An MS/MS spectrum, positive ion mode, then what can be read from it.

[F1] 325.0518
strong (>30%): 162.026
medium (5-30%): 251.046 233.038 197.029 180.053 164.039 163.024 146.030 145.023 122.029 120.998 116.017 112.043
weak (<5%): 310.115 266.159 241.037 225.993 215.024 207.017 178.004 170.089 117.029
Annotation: C10H16N2O6S2, [M+H]+: N,N'-Diacetyl-L-cystine or an isomer (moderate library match). CC(=O)NC(CSSCC(NC(C)=O)C(=O)O)C(=O)O. Class: Organic acids and derivatives / Carboxylic acids and derivatives. RT = 0.8 min.
Peak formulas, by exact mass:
- 116.017: C4H6NOS+
- 162.026: C8H6N2S+•
- 164.039: C8H8N2S+•

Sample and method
Source given for the study: animalia
Instrument: maXis
Preparation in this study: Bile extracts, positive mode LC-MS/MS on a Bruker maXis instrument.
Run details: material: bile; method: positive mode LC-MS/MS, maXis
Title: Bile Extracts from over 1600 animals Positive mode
